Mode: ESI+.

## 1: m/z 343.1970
strong (>30%): 200.1407 [C9H18N3O2+] 86.0971 [C5H12N+] 116.0711 [C5H10NO2+]
medium (5-30%): 155.1182 [C8H15N2O+] 228.1347 [C10H18N3O3+] 183.1132 [C9H15N2O2+] 307.1657 141.1025 [C7H13N2O+] 164.1074 [C10H14NO+]
weak (<5%): 325.1764
What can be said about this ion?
Ion C15H27N4O5+, likely [M+H]+ of C15H26N4O5; structure open. (p = 0.92). Elutes at 150 s.

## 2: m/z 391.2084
strong (>30%): 307.1656 [C16H23N2O4+] 355.1868 [C17H27N2O6+] 230.1390 [C11H20NO4+]
medium (5-30%): 373.1973 [C17H29N2O7+] 116.0710 [C5H10NO2+] 164.1073 [C10H14NO+] 229.1550 [C11H21N2O3+] 212.1284 [C11H18NO3+] 391.2078 [C17H31N2O8+ (precursor)] 86.0971 [C5H12N+]
Identity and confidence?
Ion C17H31N2O8+, likely [M+H]+ of C17H30N2O8; structure open. Likely class: Carboxylic acids and derivatives. (p = 0.99). Elutes at 145 s.
Possible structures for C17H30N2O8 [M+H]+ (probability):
- CC(C)CC(NCC(=O)C(O)C(O)C(O)CO)C(=O)N1CCCC1C(=O)O (in silico): 15%
- none of these: 85%

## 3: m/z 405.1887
strong (>30%): 244.1183 [C11H18NO5+] 262.1290 [C11H20NO6+] 369.1662 [C17H25N2O7+] 405.1837 [C17H29N2O9+ (precursor)]
medium (5-30%): 307.1656 [C16H23N2O4+] 116.0711 [C5H10NO2+] 86.0971 [C5H12N+] 186.1492 [C10H20NO2+] 256.0818 [C11H14NO6+] 84.0815 [C5H10N+]
Best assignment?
Ion C17H29N2O9+, likely [M+H]+ of C17H28N2O9; structure open. Likely class: Carboxylic acids and derivatives. (p = 0.92). Elutes at 156 s.

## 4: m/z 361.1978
strong (>30%): 200.1284 [C10H18NO3+] 307.1655 [C16H23N2O4+] 325.1760 [C16H25N2O5+]
medium (5-30%): 343.1867 [C16H27N2O6+] 164.1072 [C10H14NO+] 218.1389 [C10H20NO4+] 116.0710 [C5H10NO2+] 182.1178 [C10H16NO2+] 229.1549 [C11H21N2O3+] 361.1973 [C16H29N2O7+ (precursor)]
Annotation?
Ion C16H29N2O7+, likely [M+H]+ of C16H28N2O7; structure open. Likely class: Carboxylic acids and derivatives. (p = 0.79). Elutes at 155 s.

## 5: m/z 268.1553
strong (>30%): 250.1442 [C14H20NO3+] 105.0705 [C8H9+]
medium (5-30%): 134.0968 [C9H12N+] 268.1557 [C14H22NO4+ (precursor)]
weak (<5%): 176.1070 [C11H14NO+] 151.0757 232.1341 [C14H18NO2+] 120.0812 164.1074 [C10H14NO+] 146.0968 [C10H12N+]
Annotation?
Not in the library, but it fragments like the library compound (OCC(O)C(O)C(O)C(CO)NCCc1ccccc1) offset by -18.0106 = -H2O. That gives C14H22NO4+. Most simply water lost: an anhydro form, or an in-source dehydration ion of the same compound, position undetermined. The link is tentative. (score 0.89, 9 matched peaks). Elutes at 152 s.

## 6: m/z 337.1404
strong (>30%): 229.0974 [C13H13N2O2+] 188.0711 [C11H10NO2+] 302.1026 [C16H16NO5+] 146.0603 [C9H8NO+] 319.1294 [C16H19N2O5+] 301.1187 [C16H17N2O4+]
medium (5-30%): 156.0810 [C11H10N+] 188.0555 [C7H10NO5+] 202.0865 [C12H12NO2+] 132.0810 [C9H10N+]
Best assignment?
Ion C16H21N2O6+, likely [M+H]+ of C16H20N2O6; structure open. (p = 0.99). Elutes at 141 s.
Possible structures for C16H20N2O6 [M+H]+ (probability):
- NC(Cc1cn(C2OCC(O)C(O)C2O)c2ccccc12)C(=O)O: 8%
- NC(Cc1c(C2OCC(O)C(O)C2O)[nH]c2ccccc12)C(=O)O: 8%
- NC(Cc1cn(C2OC(CO)C(O)C2O)c2ccccc12)C(=O)O (in silico): 5%
- O=C(O)C1Cc2c([nH]c3ccccc23)C(C(O)C(O)C(O)CO)N1: 5%
- none of these: 74%

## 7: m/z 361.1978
strong (>30%): 307.1654 [C16H23N2O4+] 200.1283 [C10H18NO3+] 325.1760 [C16H25N2O5+] 164.1072 [C10H14NO+]
medium (5-30%): 218.1389 [C10H20NO4+] 343.1866 [C16H27N2O6+] 116.0710 [C5H10NO2+] 361.1978 [C16H29N2O7+ (precursor)] 166.1228 [C10H16NO+] 194.0814 [C10H12NO3+]
Which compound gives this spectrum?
Ion C16H29N2O7+, likely [M+H]+ of C16H28N2O7; structure open. Likely class: Carboxylic acids and derivatives. (p = 0.79). Elutes at 144 s.

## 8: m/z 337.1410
strong (>30%): 229.0975 [C13H13N2O2+] 188.0711 [C11H10NO2+] 302.1028 [C16H16NO5+] 146.0603 [C9H8NO+]
medium (5-30%): 301.1187 [C16H17N2O4+] 319.1293 [C16H19N2O5+] 156.0811 [C11H10N+] 188.0555 [C7H10NO5+] 84.0815 [C5H10N+] 132.0811 [C9H10N+]
Best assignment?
Ion C16H21N2O6+, likely [M+H]+ of C16H20N2O6; structure open. (p = 0.99). Elutes at 147 s.
Possible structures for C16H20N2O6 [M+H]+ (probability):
- NC(Cc1cn(C2OCC(O)C(O)C2O)c2ccccc12)C(=O)O: 8%
- NC(Cc1c(C2OCC(O)C(O)C2O)[nH]c2ccccc12)C(=O)O: 8%
- NC(Cc1cn(C2OC(CO)C(O)C2O)c2ccccc12)C(=O)O (in silico): 5%
- O=C(O)C1Cc2c([nH]c3ccccc23)C(C(O)C(O)C(O)CO)N1: 5%
- none of these: 74%

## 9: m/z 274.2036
strong (>30%): 274.2021 [C14H28NO4+ (precursor)]
medium (5-30%): 256.1918 [C14H26NO3+] 196.1709 [C12H22NO+] 196.1534 194.1906 [C13H24N+]
weak (<5%): 238.1810 [C14H24NO2+] 214.1805 [C12H24NO2+] 220.1697 [C14H22NO+] 86.0972 [C5H12N+] 84.0815 [C5H10N+]
Identity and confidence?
Ion C14H28NO4+, likely [M+H]+ of C14H27NO4; structure open. (p = 0.92). Elutes at 148 s.

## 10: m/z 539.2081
strong (>30%): 126.0553 [C6H8NO2+] 168.0658 [C8H10NO3+] 246.0975 [C10H16NO6+ (piece *C1OC(COC(C)=O)C(O)C(O)C1NC(C)=O)] 138.0552 [C7H8NO2+]
medium (5-30%): 228.0869 [C10H14NO5+] 108.0449 [C6H6NO+] 84.0451 [C4H6NO+] 98.0606 186.0764 276.1080
Best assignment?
[M+H]+, C21H34N2O14, CC(=O)NC1C(OC2C(CO)OC(O)C(NC(C)=O)C2OC(C)C(=O)O)OC(COC(C)=O)C(O)C1O, (DAG)(NAM)-None [level 2]. (Organooxygen compounds). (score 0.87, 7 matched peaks). Elutes at 142 s.

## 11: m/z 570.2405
strong (>30%): 202.1441 [C10H20NO3+] 97.0290 [C5H5O2+] 552.2294 [C23H38NO14+]
medium (5-30%): 115.0394 [C5H7O3+] 220.1546 [C10H22NO4+] 85.0291 [C4H5O2+] 570.2409 [C23H40NO15+ (precursor)] 141.0185 [C6H5O4+] 146.0814 [C6H12NO3+] 157.0498 [C7H9O4+]
Annotation?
Tentative composition C23H40NO15+. Likely class: Organooxygen compounds. (p = 0.78). Elutes at 144 s.

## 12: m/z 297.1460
strong (>30%): 297.1453 [C14H21N2O5+ (precursor)]
medium (5-30%): 126.0553 [C6H8NO2+] 251.1394 [C13H19N2O3+] 166.0502 [C8H8NO3+] 108.0449 [C6H6NO+]
weak (<5%): 86.0971 [C5H12N+] 138.0552 [C7H8NO2+] 114.0918 [C6H12NO+] 84.0815 [C5H10N+] 144.1021 [C7H14NO2+]
Which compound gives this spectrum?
Ion C14H21N2O5+, likely [M+H]+ of C14H20N2O5; structure open. (p = 0.95). Elutes at 151 s.

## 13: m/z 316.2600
strong (>30%): 228.1597 [C12H22NO3+] 316.2598 [C16H34N3O3+ (precursor)] 299.2332 [C16H31N2O3+]
medium (5-30%): 116.0710 [C5H10NO2+] 245.1862 [C12H25N2O3+] 173.1287 [C8H17N2O2+] 86.0971 [C5H12N+] 210.1491
weak (<5%): 189.1124 227.1756
Which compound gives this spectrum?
Ion C16H34N3O3+, likely [M+H]+ of C16H33N3O3; structure open. (p = 0.97). Elutes at 143 s.
Possible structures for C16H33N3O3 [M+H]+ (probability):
- NCCCCNCCCNC(=O)CCCCCCCC(=O)O (in silico): 9%
- NCCCNCCCCNC(=O)CCCCCCCC(=O)O (in silico): 7%
- none of these: 84%

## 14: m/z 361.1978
strong (>30%): 200.1284 [C10H18NO3+] 307.1656 [C16H23N2O4+] 325.1761 [C16H25N2O5+] 164.1073 [C10H14NO+]
medium (5-30%): 343.1867 [C16H27N2O6+] 218.1390 [C10H20NO4+] 116.0710 [C5H10NO2+] 182.1178 [C10H16NO2+] 361.1974 [C16H29N2O7+ (precursor)] 166.1229 [C10H16NO+]
What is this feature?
Ion C16H29N2O7+, likely [M+H]+ of C16H28N2O7; structure open. Likely class: Carboxylic acids and derivatives. (p = 0.79). Elutes at 149 s.

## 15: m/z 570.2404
strong (>30%): 202.1442 [C10H20NO3+] 552.2297 [C23H38NO14+] 97.0291 [C5H5O2+]
medium (5-30%): 115.0395 [C5H7O3+] 146.0815 [C6H12NO3+] 85.0292 [C4H5O2+] 220.1548 [C10H22NO4+] 141.0185 [C6H5O4+] 570.2394 [C23H40NO15+ (precursor)] 376.1974 [C17H30NO8+]
Identity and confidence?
Tentative composition C23H40NO15+. Likely class: Organooxygen compounds. (p = 0.78). Elutes at 150 s.

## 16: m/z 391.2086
strong (>30%): 307.1656 [C16H23N2O4+] 355.1869 [C17H27N2O6+] 230.1391 [C11H20NO4+]
medium (5-30%): 116.0711 [C5H10NO2+] 373.1974 [C17H29N2O7+] 164.1073 [C10H14NO+] 229.1550 [C11H21N2O3+] 212.1284 [C11H18NO3+] 391.2078 [C17H31N2O8+ (precursor)] 337.1761 [C17H25N2O5+]
Annotation?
Ion C17H31N2O8+, likely [M+H]+ of C17H30N2O8; structure open. Likely class: Carboxylic acids and derivatives. (p = 0.99). Elutes at 151 s.
Possible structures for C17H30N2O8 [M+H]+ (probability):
- CC(C)CC(NCC(=O)C(O)C(O)C(O)CO)C(=O)N1CCCC1C(=O)O (in silico): 15%
- none of these: 85%

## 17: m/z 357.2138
strong (>30%): 116.0712 [C5H10NO2+] 214.1556 [C10H20N3O2+] 196.1450 [C10H18N3O+] 197.1289 [C10H17N2O2+] 129.0663 [C5H9N2O2+] 224.1399 [C11H18N3O2+]
medium (5-30%): 242.1504 [C11H20N3O3+] 86.0972 [C5H12N+] 84.0452 [C4H6NO+] 169.1339 [C9H17N2O+]
Best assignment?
Ion C16H29N4O5+, likely [M+H]+ of C16H28N4O5; structure open. (p = 0.99). Elutes at 152 s.
Possible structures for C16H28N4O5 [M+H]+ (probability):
- Gln-Leu-Pro, CC(C)CC(NC(=O)C(N)CCC(N)=O)C(=O)N1CCCC1C(=O)O: 46%
- Gln-Ile-Pro, CCC(C)C(NC(=O)C(N)CCC(N)=O)C(=O)N1CCCC1C(=O)O: 12%
- none of these: 42%

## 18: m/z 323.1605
strong (>30%): 144.0811 [C10H10N+]
medium (5-30%): 305.1498 [C16H21N2O4+] 185.1077 [C12H13N2+] 323.1600 [C16H23N2O5+ (precursor)] 276.1234 [C15H18NO4+] 288.1234 [C16H18NO4+] 174.0765 [C7H12NO4+] 156.0809 [C11H10N+] 258.1128 [C15H16NO3+] 164.0708 [C9H10NO2+]
What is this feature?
Ion C16H23N2O5+, likely [M+H]+ of C16H22N2O5; structure open. (p = 0.96). Elutes at 148 s.
Possible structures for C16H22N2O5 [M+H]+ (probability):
- OCC1OC(O)C(NCCc2c[nH]c3ccccc23)C(O)C1O (in silico): 7%
- NCCc1cn(C2OC(CO)C(O)C(O)C2O)c2ccccc12: 6%
- OCC1OC(NCCc2c[nH]c3ccccc23)C(O)C(O)C1O (in silico): 3%
- none of these: 84%

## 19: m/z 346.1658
strong (>30%): 346.1653 [C19H24NO5+ (precursor)]
medium (5-30%): 285.1362 [C17H19NO3+•] 246.1128 [C14H16NO3+] 186.0916 [C12H12NO+]
weak (<5%): 101.0603 [C5H9O2+] 284.1284 [C17H18NO3+] 185.0838 [C12H11NO+•] 286.1440 [C17H20NO3+] 168.0809 [C12H10N+] 83.0498
What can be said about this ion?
Level 4: C19H24NO5+. Elutes at 141 s.

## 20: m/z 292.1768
strong (>30%): 274.1655 [C13H24NO5+] 196.1336 [C11H18NO2+] 256.1547 [C13H22NO4+]
medium (5-30%): 292.1774 [C13H26NO6+ (precursor)] 214.1442 [C11H20NO3+] 126.0553 [C6H8NO2+] 232.1548 [C11H22NO4+] 140.0709 [C7H10NO2+] 100.1127 [C6H14N+] 178.1230 [C11H16NO+]
Identity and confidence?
Ion C13H26NO6+, likely [M+H]+ of C13H25NO6; structure open. (p = 0.84). Elutes at 148 s.

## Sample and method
Species: Mus musculus
Acquired on: Q Exactive
Preparation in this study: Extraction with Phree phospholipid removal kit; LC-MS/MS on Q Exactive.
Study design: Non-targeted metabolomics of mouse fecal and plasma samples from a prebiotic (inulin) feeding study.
Material: feces
Extract: Phree phospholipid removal kit
Treatment: inulin prebiotic
Project: Plasma and Fecal Samples
Tags: metabolomics, plasma
